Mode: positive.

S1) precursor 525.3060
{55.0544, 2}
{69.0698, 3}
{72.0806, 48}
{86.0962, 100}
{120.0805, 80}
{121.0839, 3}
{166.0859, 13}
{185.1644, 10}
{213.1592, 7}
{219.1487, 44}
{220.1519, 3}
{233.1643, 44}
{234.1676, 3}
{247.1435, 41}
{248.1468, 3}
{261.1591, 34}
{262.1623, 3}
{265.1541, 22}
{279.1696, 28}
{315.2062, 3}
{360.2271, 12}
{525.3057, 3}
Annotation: Ion C29H41N4O5+, likely [M+H]+ of C29H40N4O5; structure open. Confidence 1.00. tR 4.9 min.
Peak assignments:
72.0806 C4H10N+
86.0962 C5H12N+
120.0805 C8H10N+
166.0859 C9H12NO2+
185.1644 C10H21N2O+
213.1592 C11H21N2O2+
219.1487 C13H19N2O+
233.1643 C14H21N2O+
247.1435 C14H19N2O2+
261.1591 C15H21N2O2+
265.1541 C14H21N2O3+
279.1696 C15H23N2O3+
360.2271 C20H30N3O3+ (loss of C9H11NO2)
525.3057 precursor

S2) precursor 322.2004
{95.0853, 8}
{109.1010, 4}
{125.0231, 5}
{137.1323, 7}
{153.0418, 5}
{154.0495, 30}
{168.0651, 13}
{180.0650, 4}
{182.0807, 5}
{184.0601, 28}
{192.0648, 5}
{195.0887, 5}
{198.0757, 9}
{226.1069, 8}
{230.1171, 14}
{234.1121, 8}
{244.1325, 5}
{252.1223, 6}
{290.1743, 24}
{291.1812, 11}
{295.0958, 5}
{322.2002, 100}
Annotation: Ion C18H28NO4+, likely [M+H]+ of C18H27NO4; structure open. Confidence 0.91. tR 4.9 min.
Candidates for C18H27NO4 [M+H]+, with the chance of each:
27% CCC1Oc2ccn(OC)c(=O)c2C2C(C)CC(C)C(O)C12C
7% CCC1Oc2c(O)cn(OC)c(=O)c2C2C(C)CC(C)CC12C (in silico)
66% other
Peak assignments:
95.0853 C7H11+
109.1010 C8H13+
125.0231 C6H5O3+ (loss of C12H23NO)
137.1323 C10H17+ (loss of C8H11NO4)
153.0418 C7H7NO3+•
154.0495 C7H8NO3+ (loss of C11H20O)
168.0651 C8H10NO3+ (loss of C10H18O)
180.0650 C9H10NO3+ (loss of C9H18O)
182.0807 C9H12NO3+ (loss of C9H16O)
184.0601 C8H10NO4+ (loss of C10H18)
192.0648 C10H10NO3+ (loss of C8H18O)
195.0887 C10H13NO3+•
198.0757 C9H12NO4+ (loss of C9H16)
226.1069 C11H16NO4+ (loss of C7H12)
234.1121 C13H16NO3+ (loss of C5H12O)
244.1325 C15H18NO2+ (loss of C3H10O2)
252.1223 C13H18NO4+ (loss of C5H10)
290.1743 C17H24NO3+ (loss of CH4O)
291.1812 C17H25NO3+•
322.2002 precursor

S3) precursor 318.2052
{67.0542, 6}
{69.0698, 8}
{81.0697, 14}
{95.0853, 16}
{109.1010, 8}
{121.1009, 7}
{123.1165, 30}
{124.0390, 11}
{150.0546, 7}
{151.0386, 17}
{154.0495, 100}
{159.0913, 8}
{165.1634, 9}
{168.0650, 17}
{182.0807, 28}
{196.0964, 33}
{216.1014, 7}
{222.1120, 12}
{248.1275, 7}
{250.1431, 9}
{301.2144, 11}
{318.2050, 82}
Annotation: Ion formula C19H28NO3+; adduct and structure open. Confidence 1.00. tR 4.9 min.
Peak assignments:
67.0542 C5H7+
69.0698 C5H9+
81.0697 C6H9+
95.0853 C7H11+
109.1010 C8H13+
121.1009 C9H13+ (loss of C10H15NO3)
123.1165 C9H15+ (loss of C10H13NO3)
124.0390 C6H6NO2+ (loss of C13H22O)
150.0546 C8H8NO2+ (loss of C11H20O)
151.0386 C8H7O3+ (loss of C11H21N)
154.0495 C7H8NO3+ (loss of C12H20)
165.1634 C12H21+ (loss of C7H7NO3)
168.0650 C8H10NO3+ (loss of C11H18)
182.0807 C9H12NO3+ (loss of C10H16)
196.0964 C10H14NO3+ (loss of C9H14)
216.1014 C13H14NO2+ (loss of C6H14O)
222.1120 C12H16NO3+ (loss of C7H12)
248.1275 C14H18NO3+ (loss of C5H10)
250.1431 C14H20NO3+ (loss of C5H8)
318.2050 precursor

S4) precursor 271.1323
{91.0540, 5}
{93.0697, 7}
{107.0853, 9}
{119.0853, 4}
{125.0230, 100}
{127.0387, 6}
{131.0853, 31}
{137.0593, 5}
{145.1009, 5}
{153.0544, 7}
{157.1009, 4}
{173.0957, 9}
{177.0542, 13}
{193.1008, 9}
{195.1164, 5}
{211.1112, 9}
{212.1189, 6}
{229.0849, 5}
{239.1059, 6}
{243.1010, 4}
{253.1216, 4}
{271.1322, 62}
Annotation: Ion formula C17H19O3+; adduct and structure open. Confidence 1.00. tR 4.9 min.
Peak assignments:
91.0540 C7H7+ (loss of C10H12O3)
93.0697 C7H9+ (loss of C10H10O3)
107.0853 C8H11+ (loss of C9H8O3)
125.0230 C6H5O3+ (loss of C11H14)
127.0387 C6H7O3+ (loss of C11H12)
131.0853 C10H11+ (loss of C7H8O3)
137.0593 C8H9O2+ (loss of C9H10O)
145.1009 C11H13+ (loss of C6H6O3)
153.0544 C8H9O3+ (loss of C9H10)
173.0957 C12H13O+ (loss of C5H6O2)
177.0542 C10H9O3+ (loss of C7H10)
193.1008 C15H13+ (loss of C2H6O3)
195.1164 C15H15+ (loss of C2H4O3)
211.1112 C15H15O+ (loss of C2H4O2)
229.0849 C14H13O3+ (loss of C3H6)
239.1059 C16H15O2+ (loss of CH4O)
253.1216 C17H17O2+ (loss of H2O)
271.1322 precursor

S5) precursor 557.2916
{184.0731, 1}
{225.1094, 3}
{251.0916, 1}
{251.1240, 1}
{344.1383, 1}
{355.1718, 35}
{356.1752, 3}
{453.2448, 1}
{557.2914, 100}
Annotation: Ion C26H46NaO11+, likely [M+Na]+ of C26H46O11; structure open. Confidence 0.99. tR 4.9 min.
Candidates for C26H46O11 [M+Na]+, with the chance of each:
18% O=C(O)CCCCCCCCC(=O)OCC(O)COCC(O)COC(=O)CCCCCCCCC(=O)O
82% other
Peak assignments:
225.1094 C10H18NaO4+
355.1718 C16H28NaO7+
557.2914 precursor

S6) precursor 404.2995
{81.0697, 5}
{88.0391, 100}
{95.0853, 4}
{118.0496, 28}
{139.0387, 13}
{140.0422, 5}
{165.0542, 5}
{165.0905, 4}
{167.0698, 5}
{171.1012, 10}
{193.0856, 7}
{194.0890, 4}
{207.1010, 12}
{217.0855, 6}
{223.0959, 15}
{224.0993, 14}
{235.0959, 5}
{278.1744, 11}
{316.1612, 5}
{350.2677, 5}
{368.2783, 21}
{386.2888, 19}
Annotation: Best ion formula, uncertain: C21H42NO6+. Confidence 0.74. tR 4.9 min.
Candidates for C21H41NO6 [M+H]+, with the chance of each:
9% Mycestericin B, CCCCCCC(O)CCCCCCC=CCC(O)C(O)C(N)(CO)C(=O)O
4% CCCCCCC(=O)CCCCCCCCCC(O)C(O)C(N)(CO)C(=O)O
87% other
Peak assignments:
81.0697 C6H9+
88.0391 C3H6NO2+
95.0853 C7H11+
118.0496 C4H8NO3+
139.0387 C7H7O3+
165.0542 C9H9O3+
165.0905 C10H13O2+
167.0698 C9H11O3+
171.1012 C9H15O3+
193.0856 C11H13O3+
207.1010 C12H15O3+ (loss of C9H27NO3)
350.2677 C21H36NO3+ (loss of 3 H2O)
368.2783 C21H38NO4+ (loss of 2 H2O)
386.2888 C21H40NO5+ (loss of H2O)

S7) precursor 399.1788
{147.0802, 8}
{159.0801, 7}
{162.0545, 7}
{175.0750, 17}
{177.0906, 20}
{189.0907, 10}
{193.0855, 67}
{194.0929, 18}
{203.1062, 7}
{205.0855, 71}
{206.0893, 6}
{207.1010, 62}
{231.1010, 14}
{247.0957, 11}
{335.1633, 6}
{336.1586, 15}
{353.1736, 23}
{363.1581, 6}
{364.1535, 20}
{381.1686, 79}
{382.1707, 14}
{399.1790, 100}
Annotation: Ion formula C23H27O6+; adduct and structure open. Confidence 0.99. tR 5.0 min.
Peak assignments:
147.0802 C10H11O+
159.0801 C11H11O+
175.0750 C11H11O2+
177.0906 C11H13O2+
189.0907 C12H13O2+
193.0855 C11H13O3+
194.0929 C11H14O3+•
203.1062 C13H15O2+ (loss of C10H12O4)
205.0855 C12H13O3+ (loss of C11H14O3)
207.1010 C12H15O3+ (loss of C11H12O3)
231.1010 C14H15O3+ (loss of C9H12O3)
247.0957 C14H15O4+ (loss of C9H12O2)
335.1633 C22H23O3+ (loss of CH2O2 + H2O)
353.1736 C22H25O4+ (loss of CH2O2)
363.1581 C23H23O4+ (loss of 2 H2O)
381.1686 C23H25O5+ (loss of H2O)
399.1790 precursor

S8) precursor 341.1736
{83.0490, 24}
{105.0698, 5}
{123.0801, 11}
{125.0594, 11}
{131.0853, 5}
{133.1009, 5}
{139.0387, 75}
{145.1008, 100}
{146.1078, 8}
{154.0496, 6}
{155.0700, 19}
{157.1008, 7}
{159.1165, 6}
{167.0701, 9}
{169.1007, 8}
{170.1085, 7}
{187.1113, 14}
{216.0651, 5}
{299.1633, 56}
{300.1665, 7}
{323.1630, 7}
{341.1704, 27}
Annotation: Ion formula C21H25O4+; adduct and structure open. Confidence 1.00. tR 5.0 min.
Peak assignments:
83.0490 C5H7O+
105.0698 C8H9+
123.0801 C8H11O+
125.0594 C7H9O2+
131.0853 C10H11+
133.1009 C10H13+
139.0387 C7H7O3+
145.1008 C11H13+ (loss of C10H12O4)
155.0700 C8H11O3+ (loss of C13H14O)
157.1008 C12H13+ (loss of C9H12O4)
159.1165 C12H15+ (loss of C9H10O4)
167.0701 C9H11O3+ (loss of C12H14O)
169.1007 C13H13+ (loss of C8H12O4)
187.1113 C13H15O+ (loss of C8H10O3)
299.1633 C19H23O3+ (loss of C2H2O)
323.1630 C21H23O3+ (loss of H2O)
341.1704 precursor

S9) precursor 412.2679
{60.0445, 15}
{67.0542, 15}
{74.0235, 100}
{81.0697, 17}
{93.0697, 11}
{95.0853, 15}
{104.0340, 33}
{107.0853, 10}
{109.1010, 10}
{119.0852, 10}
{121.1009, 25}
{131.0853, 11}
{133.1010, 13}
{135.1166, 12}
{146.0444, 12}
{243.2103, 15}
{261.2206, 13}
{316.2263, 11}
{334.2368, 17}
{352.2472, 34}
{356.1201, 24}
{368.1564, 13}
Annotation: Ion C22H38NO6+, likely [M+H]+ of C22H37NO6; structure open. Confidence 0.78. tR 4.8 min.
Peak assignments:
60.0445 C2H6NO+
67.0542 C5H7+
74.0235 C2H4NO2+
81.0697 C6H9+
93.0697 C7H9+
95.0853 C7H11+
104.0340 C3H6NO3+
107.0853 C8H11+
109.1010 C8H13+
119.0852 C9H11+
121.1009 C9H13+
131.0853 C10H11+
133.1010 C10H13+
135.1166 C10H15+
146.0444 C5H8NO4+
243.2103 C18H27+ (loss of C4H11NO6)
261.2206 C18H29O+ (loss of C4H9NO5)
316.2263 C20H30NO2+ (loss of C2H8O4)
334.2368 C20H32NO3+ (loss of C2H6O3)
352.2472 C20H34NO4+ (loss of C2H4O2)

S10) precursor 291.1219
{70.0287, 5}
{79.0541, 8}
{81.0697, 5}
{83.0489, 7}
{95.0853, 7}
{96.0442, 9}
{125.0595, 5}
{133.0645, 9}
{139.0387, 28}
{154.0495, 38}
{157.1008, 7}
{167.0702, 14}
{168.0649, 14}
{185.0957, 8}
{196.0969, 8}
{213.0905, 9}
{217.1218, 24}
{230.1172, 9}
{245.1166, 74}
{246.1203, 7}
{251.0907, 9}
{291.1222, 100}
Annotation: Ion C16H19O5+, likely [M+H]+ of C16H18O5; structure open. Confidence 0.95. tR 4.9 min.
Peak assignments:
79.0541 C6H7+
81.0697 C6H9+
83.0489 C5H7O+
95.0853 C7H11+ (loss of C9H8O5)
125.0595 C7H9O2+ (loss of C9H10O3)
133.0645 C9H9O+ (loss of C7H10O4)
139.0387 C7H7O3+ (loss of C9H12O2)
157.1008 C12H13+ (loss of C4H6O5)
167.0702 C9H11O3+ (loss of C7H8O2)
185.0957 C13H13O+ (loss of C3H6O4)
213.0905 C14H13O2+ (loss of C2H6O3)
217.1218 C14H17O2+ (loss of C2H2O3)
245.1166 C15H17O3+ (loss of CH2O2)
251.0907 C13H15O5+ (loss of C3H4)
291.1222 precursor

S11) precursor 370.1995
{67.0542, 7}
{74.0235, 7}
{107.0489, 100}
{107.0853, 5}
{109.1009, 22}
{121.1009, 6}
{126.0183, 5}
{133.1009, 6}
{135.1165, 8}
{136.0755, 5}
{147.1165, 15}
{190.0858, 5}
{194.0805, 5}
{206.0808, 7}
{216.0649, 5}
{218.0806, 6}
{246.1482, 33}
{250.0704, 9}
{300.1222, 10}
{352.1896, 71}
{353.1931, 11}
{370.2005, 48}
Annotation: Ion formula C22H28NO4+; adduct and structure open. Likely class: Phenols. Confidence 1.00. tR 5.0 min.
Peak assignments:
67.0542 C5H7+
74.0235 C2H4NO2+
107.0489 C7H7O+
107.0853 C8H11+
109.1009 C8H13+
121.1009 C9H13+
126.0183 C5H4NO3+
133.1009 C10H13+
135.1165 C10H15+
136.0755 C8H10NO+
147.1165 C11H15+
190.0858 C11H12NO2+ (loss of C11H16O2)
194.0805 C10H12NO3+ (loss of C12H16O)
206.0808 C11H12NO3+ (loss of C11H16O)
216.0649 C12H10NO3+ (loss of C10H18O)
218.0806 C12H12NO3+ (loss of C10H16O)
246.1482 C15H20NO2+ (loss of C7H8O2)
300.1222 C17H18NO4+ (loss of C5H10)
352.1896 C22H26NO3+ (loss of H2O)
370.2005 precursor

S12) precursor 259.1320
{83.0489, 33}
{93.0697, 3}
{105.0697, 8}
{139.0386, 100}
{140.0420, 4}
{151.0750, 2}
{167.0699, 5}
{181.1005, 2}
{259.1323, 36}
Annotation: Ion formula C16H19O3+; adduct and structure open. Confidence 1.00. tR 5.0 min.
Peak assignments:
83.0489 C5H7O+ (loss of C11H12O2)
105.0697 C8H9+ (loss of C8H10O3)
139.0386 C7H7O3+ (loss of C9H12)
167.0699 C9H11O3+ (loss of C7H8)
259.1323 precursor

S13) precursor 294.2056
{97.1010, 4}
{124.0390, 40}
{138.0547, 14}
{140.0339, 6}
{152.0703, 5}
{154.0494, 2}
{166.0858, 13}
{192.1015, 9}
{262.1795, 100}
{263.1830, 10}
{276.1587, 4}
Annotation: Ion C17H28NO3+, likely [M+H]+ of C17H27NO3; structure open. Confidence 0.99. tR 5.1 min.
Peak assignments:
124.0390 C6H6NO2+ (loss of C11H22O)
138.0547 C7H8NO2+ (loss of C10H20O)
140.0339 C6H6NO3+ (loss of C11H22)
152.0703 C8H10NO2+ (loss of C9H18O)
166.0858 C9H12NO2+ (loss of C8H16O)
192.1015 C11H14NO2+ (loss of C6H14O)
262.1795 C16H24NO2+ (loss of CH4O)

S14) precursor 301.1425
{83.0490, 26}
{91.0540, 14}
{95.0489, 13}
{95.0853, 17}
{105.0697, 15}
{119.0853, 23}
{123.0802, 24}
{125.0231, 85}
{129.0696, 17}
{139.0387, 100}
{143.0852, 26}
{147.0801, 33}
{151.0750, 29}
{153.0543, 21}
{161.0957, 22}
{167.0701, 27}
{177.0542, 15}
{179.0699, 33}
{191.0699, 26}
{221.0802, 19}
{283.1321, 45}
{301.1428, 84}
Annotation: Ion formula C18H21O4+; adduct and structure open. Confidence 0.99. tR 4.9 min.
Peak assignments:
83.0490 C5H7O+
91.0540 C7H7+
95.0489 C6H7O+
95.0853 C7H11+
105.0697 C8H9+ (loss of C10H12O4)
119.0853 C9H11+ (loss of C9H10O4)
123.0802 C8H11O+ (loss of C10H10O3)
125.0231 C6H5O3+ (loss of C12H16O)
129.0696 C10H9+ (loss of C8H12O4)
139.0387 C7H7O3+ (loss of C11H14O)
143.0852 C11H11+ (loss of C7H10O4)
147.0801 C10H11O+ (loss of C8H10O3)
151.0750 C9H11O2+ (loss of C9H10O2)
153.0543 C8H9O3+ (loss of C10H12O)
161.0957 C11H13O+ (loss of C7H8O3)
167.0701 C9H11O3+ (loss of C9H10O)
177.0542 C10H9O3+ (loss of C8H12O)
179.0699 C10H11O3+ (loss of C8H10O)
191.0699 C11H11O3+ (loss of C7H10O)
221.0802 C12H13O4+ (loss of C6H8)
283.1321 C18H19O3+ (loss of H2O)
301.1428 precursor

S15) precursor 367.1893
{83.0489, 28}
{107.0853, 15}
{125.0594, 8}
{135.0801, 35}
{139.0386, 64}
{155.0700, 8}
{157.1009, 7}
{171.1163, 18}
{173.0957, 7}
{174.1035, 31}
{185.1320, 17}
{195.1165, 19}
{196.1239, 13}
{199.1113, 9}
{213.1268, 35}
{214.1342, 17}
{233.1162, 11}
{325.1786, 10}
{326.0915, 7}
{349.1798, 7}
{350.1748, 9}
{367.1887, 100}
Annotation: Ion formula C23H27O4+; adduct and structure open. Confidence 1.00. tR 5.1 min.
Peak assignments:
83.0489 C5H7O+
107.0853 C8H11+
125.0594 C7H9O2+
135.0801 C9H11O+
139.0386 C7H7O3+
155.0700 C8H11O3+
157.1009 C12H13+
171.1163 C13H15+ (loss of C10H12O4)
173.0957 C12H13O+ (loss of C11H14O3)
174.1035 C12H14O+•
185.1320 C14H17+ (loss of C9H10O4)
195.1165 C15H15+ (loss of C8H12O4)
196.1239 C15H16+•
199.1113 C14H15O+ (loss of C9H12O3)
213.1268 C15H17O+ (loss of C8H10O3)
214.1342 C15H18O+•
233.1162 C14H17O3+ (loss of C9H10O)
325.1786 C21H25O3+ (loss of C2H2O)
349.1798 C23H25O3+ (loss of H2O)
367.1887 precursor

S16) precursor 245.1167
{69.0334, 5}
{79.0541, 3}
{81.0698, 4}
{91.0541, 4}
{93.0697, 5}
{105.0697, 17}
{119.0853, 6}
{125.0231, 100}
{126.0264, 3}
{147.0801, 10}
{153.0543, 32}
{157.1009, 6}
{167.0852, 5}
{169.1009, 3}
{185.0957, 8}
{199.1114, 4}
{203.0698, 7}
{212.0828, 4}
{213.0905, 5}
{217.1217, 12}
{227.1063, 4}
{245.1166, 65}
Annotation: Ion formula C15H17O3+; adduct and structure open. Confidence 1.00. Co-elutes with S10, which gives this ion as a fragment: possibly formed in the source. tR 4.9 min.
Peak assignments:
69.0334 C4H5O+ (loss of C11H12O2)
81.0698 C6H9+ (loss of C9H8O3)
93.0697 C7H9+ (loss of C8H8O3)
105.0697 C8H9+ (loss of C7H8O3)
119.0853 C9H11+ (loss of C6H6O3)
125.0231 C6H5O3+ (loss of C9H12)
147.0801 C10H11O+ (loss of C5H6O2)
153.0543 C8H9O3+ (loss of C7H8)
157.1009 C12H13+ (loss of C3H4O3)
167.0852 C13H11+ (loss of C2H6O3)
185.0957 C13H13O+ (loss of C2H4O2)
203.0698 C12H11O3+ (loss of C3H6)
213.0905 C14H13O2+ (loss of CH4O)
217.1217 C14H17O2+ (loss of CO)
227.1063 C15H15O2+ (loss of H2O)
245.1166 precursor

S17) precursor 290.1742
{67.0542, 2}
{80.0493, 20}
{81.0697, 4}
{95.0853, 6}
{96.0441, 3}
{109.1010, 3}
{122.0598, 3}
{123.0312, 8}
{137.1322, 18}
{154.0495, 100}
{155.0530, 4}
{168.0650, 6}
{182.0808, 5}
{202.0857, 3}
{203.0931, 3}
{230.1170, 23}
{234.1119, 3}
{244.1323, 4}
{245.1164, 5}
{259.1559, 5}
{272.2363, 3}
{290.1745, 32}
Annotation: Ion formula C17H24NO3+; adduct and structure open. Confidence 1.00. tR 5.1 min.
Peak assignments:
80.0493 C5H6N+
95.0853 C7H11+ (loss of C10H13NO3)
137.1322 C10H17+ (loss of C7H7NO3)
154.0495 C7H8NO3+ (loss of C10H16)
168.0650 C8H10NO3+ (loss of C9H14)
182.0808 C9H12NO3+ (loss of C8H12)
230.1170 C14H16NO2+ (loss of C3H8O)
245.1164 C15H17O3+ (loss of C2H7N)
290.1745 precursor

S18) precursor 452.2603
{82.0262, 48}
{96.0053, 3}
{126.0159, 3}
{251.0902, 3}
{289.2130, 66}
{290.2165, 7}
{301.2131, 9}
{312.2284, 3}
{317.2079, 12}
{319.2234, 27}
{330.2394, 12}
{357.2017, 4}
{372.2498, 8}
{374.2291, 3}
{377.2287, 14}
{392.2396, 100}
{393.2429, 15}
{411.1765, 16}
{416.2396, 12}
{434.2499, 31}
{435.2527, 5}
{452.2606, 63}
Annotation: Ion C22H39NNaO7+, likely [M+Na]+ of C22H39NO7; structure open. Confidence 0.95. tR 5.1 min.
Peak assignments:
82.0262 C2H5NNaO+
289.2130 C17H30NaO2+ (loss of C5H9NO5)
301.2131 C18H30NaO2+ (loss of C4H9NO5)
317.2079 C18H30NaO3+ (loss of C4H9NO4)
319.2234 C18H32NaO3+ (loss of C4H7NO4)
330.2394 C19H33NNaO2+ (loss of C3H6O5)
372.2498 C21H35NNaO3+ (loss of CH4O4)
377.2287 C20H34NaO5+ (loss of C2H5NO2)
392.2396 C20H35NNaO5+ (loss of C2H4O2)
434.2499 C22H37NNaO6+ (loss of H2O)
452.2606 precursor

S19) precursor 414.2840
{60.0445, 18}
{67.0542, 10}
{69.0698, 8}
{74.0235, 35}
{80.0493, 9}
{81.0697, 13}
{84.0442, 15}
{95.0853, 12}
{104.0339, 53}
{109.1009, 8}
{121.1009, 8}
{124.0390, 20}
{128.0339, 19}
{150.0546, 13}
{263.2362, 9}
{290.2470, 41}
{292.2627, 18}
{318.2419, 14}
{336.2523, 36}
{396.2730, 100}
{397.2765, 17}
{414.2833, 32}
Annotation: Ion formula C22H40NO6+; adduct and structure open. Confidence 1.00. tR 5.0 min.
Peak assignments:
60.0445 C2H6NO+
67.0542 C5H7+
69.0698 C5H9+
74.0235 C2H4NO2+
80.0493 C5H6N+
81.0697 C6H9+
84.0442 C4H6NO+
95.0853 C7H11+
104.0339 C3H6NO3+
109.1009 C8H13+
121.1009 C9H13+
124.0390 C6H6NO2+
128.0339 C5H6NO3+
150.0546 C8H8NO2+
263.2362 C18H31O+ (loss of C4H9NO5)
290.2470 C19H32NO+ (loss of C3H8O5)
292.2627 C19H34NO+ (loss of C3H6O5)
318.2419 C20H32NO2+ (loss of C2H8O4)
336.2523 C20H34NO3+ (loss of C2H6O3)
396.2730 C22H38NO5+ (loss of H2O)
414.2833 precursor

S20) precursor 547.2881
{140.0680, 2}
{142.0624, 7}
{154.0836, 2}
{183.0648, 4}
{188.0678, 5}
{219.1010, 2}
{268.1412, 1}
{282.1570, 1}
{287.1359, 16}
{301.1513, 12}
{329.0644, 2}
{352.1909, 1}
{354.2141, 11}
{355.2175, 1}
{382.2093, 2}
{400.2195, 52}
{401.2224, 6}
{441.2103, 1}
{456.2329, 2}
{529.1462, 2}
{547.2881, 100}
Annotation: Ion C29H40N4NaO5+, likely [M+Na]+ of C29H40N4O5; structure open. Confidence 0.99. tR 4.9 min.
Peak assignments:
142.0624 C8H9NNa+
183.0648 C9H11O4+
188.0678 C9H11NNaO2+
287.1359 C14H20N2NaO3+
301.1513 C15H22N2NaO3+
354.2141 C19H29N3NaO2+ (loss of C10H11NO3)
382.2093 C20H29N3NaO3+ (loss of C9H11NO2)
400.2195 C20H31N3NaO4+ (loss of C9H9NO)
547.2881 precursor

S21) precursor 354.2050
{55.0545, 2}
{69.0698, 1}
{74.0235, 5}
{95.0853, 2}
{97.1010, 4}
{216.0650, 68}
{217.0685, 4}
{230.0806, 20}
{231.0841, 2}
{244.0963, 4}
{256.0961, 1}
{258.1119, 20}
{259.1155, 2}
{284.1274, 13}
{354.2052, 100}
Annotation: C22H27NO3, [M+H]+, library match (level 2). SMILES CC1CC(C)C2c3c(c(-c4ccc(O)cc4)c[nH]c3=O)OC(C)C2(C)C1. tR 4.9 min.
Peak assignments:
216.0650 C12H10NO3+ (loss of C10H18)
230.0806 C13H12NO3+ (loss of C9H16)
244.0963 C14H14NO3+ (loss of C8H14)
258.1119 C15H16NO3+ (loss of C7H12)
284.1274 C17H18NO3+ (loss of C5H10)
354.2052 precursor

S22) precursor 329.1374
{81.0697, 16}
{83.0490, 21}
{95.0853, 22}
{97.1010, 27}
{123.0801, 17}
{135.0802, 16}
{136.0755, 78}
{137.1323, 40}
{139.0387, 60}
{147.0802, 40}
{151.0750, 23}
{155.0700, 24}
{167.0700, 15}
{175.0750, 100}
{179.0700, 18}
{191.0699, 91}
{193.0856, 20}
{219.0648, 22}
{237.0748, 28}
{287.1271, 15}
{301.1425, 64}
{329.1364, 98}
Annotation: Ion formula C19H21O5+; adduct and structure open. Confidence 0.99. tR 5.0 min.
Candidates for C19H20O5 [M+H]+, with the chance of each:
9% COc1cc(C=CC=CC2OC2C=CC=CC(C)=O)oc(=O)c1C (in silico)
4% COc1cc(C(C)=CC2OC2C=CC=CC=CC=O)oc(=O)c1C (in silico)
87% other
Peak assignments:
81.0697 C6H9+
83.0490 C5H7O+
95.0853 C7H11+
97.1010 C7H13+
123.0801 C8H11O+
135.0802 C9H11O+ (loss of C10H10O4)
139.0387 C7H7O3+ (loss of C12H14O2)
147.0802 C10H11O+ (loss of C9H10O4)
151.0750 C9H11O2+ (loss of C10H10O3)
155.0700 C8H11O3+ (loss of C11H10O2)
167.0700 C9H11O3+ (loss of C10H10O2)
175.0750 C11H11O2+ (loss of C8H10O3)
179.0700 C10H11O3+ (loss of C9H10O2)
191.0699 C11H11O3+ (loss of C8H10O2)
193.0856 C11H13O3+ (loss of C8H8O2)
219.0648 C12H11O4+ (loss of C7H10O)
237.0748 C12H13O5+ (loss of C7H8)
287.1271 C17H19O4+ (loss of C2H2O)
301.1425 C18H21O4+ (loss of CO)
329.1364 precursor

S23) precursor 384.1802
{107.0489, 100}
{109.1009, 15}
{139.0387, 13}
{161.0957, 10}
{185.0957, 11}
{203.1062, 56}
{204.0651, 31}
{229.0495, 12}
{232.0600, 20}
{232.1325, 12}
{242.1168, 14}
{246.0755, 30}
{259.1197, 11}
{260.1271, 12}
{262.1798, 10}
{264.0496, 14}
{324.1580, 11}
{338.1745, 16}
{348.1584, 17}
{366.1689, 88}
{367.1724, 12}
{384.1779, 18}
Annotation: Ion formula C22H26NO5+; adduct and structure open. Confidence 0.98. tR 4.8 min.
Peak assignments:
107.0489 C7H7O+
109.1009 C8H13+
139.0387 C7H7O3+
161.0957 C11H13O+
185.0957 C13H13O+ (loss of C9H13NO4)
203.1062 C13H15O2+ (loss of C9H11NO3)
204.0651 C11H10NO3+ (loss of C11H16O2)
229.0495 C13H9O4+ (loss of C9H17NO)
232.0600 C12H10NO4+ (loss of C10H16O)
232.1325 C14H18NO2+ (loss of C8H8O3)
242.1168 C15H16NO2+ (loss of C7H10O3)
246.0755 C13H12NO4+ (loss of C9H14O)
259.1197 C15H17NO3+•
260.1271 C15H18NO3+ (loss of C7H8O2)
324.1580 C20H22NO3+ (loss of C2H4O2)
338.1745 C21H24NO3+ (loss of CH2O2)
348.1584 C22H22NO3+ (loss of 2 H2O)
366.1689 C22H24NO4+ (loss of H2O)
384.1779 precursor

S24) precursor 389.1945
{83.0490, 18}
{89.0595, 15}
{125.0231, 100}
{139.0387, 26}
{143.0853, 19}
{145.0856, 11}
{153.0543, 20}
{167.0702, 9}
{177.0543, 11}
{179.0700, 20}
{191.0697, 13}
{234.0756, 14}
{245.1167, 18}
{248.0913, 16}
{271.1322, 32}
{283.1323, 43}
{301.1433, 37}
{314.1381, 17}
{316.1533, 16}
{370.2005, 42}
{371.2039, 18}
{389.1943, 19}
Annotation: Ion formula C22H29O6+; adduct and structure open. Likely class: Pyrans. Confidence 1.00. tR 4.9 min.
Peak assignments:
83.0490 C5H7O+
125.0231 C6H5O3+
139.0387 C7H7O3+
143.0853 C11H11+
145.0856 C7H13O3+
153.0543 C8H9O3+
167.0702 C9H11O3+
177.0543 C10H9O3+
179.0700 C10H11O3+
191.0697 C11H11O3+ (loss of C11H18O3)
245.1167 C15H17O3+ (loss of C7H12O3)
271.1322 C17H19O3+ (loss of C5H10O3)
283.1323 C18H19O3+ (loss of C4H10O3)
301.1433 C18H21O4+ (loss of C4H8O2)
389.1943 precursor

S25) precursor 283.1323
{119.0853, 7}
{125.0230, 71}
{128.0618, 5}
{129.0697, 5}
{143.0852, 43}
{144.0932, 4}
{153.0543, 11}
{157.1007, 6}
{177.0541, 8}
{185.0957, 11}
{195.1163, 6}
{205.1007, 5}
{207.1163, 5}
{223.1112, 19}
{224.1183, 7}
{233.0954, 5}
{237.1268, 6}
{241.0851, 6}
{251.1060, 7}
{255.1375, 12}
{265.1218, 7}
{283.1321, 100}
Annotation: Ion formula C18H19O3+; adduct and structure open. Confidence 0.99. Possibly an in-source product of S24. tR 4.9 min.
Peak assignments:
119.0853 C9H11+ (loss of C9H8O3)
125.0230 C6H5O3+ (loss of C12H14)
129.0697 C10H9+ (loss of C8H10O3)
143.0852 C11H11+ (loss of C7H8O3)
153.0543 C8H9O3+ (loss of C10H10)
157.1007 C12H13+ (loss of C6H6O3)
177.0541 C10H9O3+ (loss of C8H10)
185.0957 C13H13O+ (loss of C5H6O2)
195.1163 C15H15+ (loss of C3H4O3)
205.1007 C16H13+ (loss of C2H6O3)
207.1163 C16H15+ (loss of C2H4O3)
223.1112 C16H15O+ (loss of C2H4O2)
224.1183 C16H16O+•
233.0954 C17H13O+ (loss of CH6O2)
237.1268 C17H17O+ (loss of CH2O2)
241.0851 C15H13O3+ (loss of C3H6)
251.1060 C17H15O2+ (loss of CH4O)
255.1375 C17H19O2+ (loss of CO)
265.1218 C18H17O2+ (loss of H2O)
283.1321 precursor

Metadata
Species named by the depositors: Alternaria
Instrument: Q Exactive
Time: 3 weeks
Material: fungal culture extract
Extract: ethyl acetate
Method: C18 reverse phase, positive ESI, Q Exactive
Study: Chemical and Genetic Fungal Diversity
Tags: LCMS, ALTERNARIA
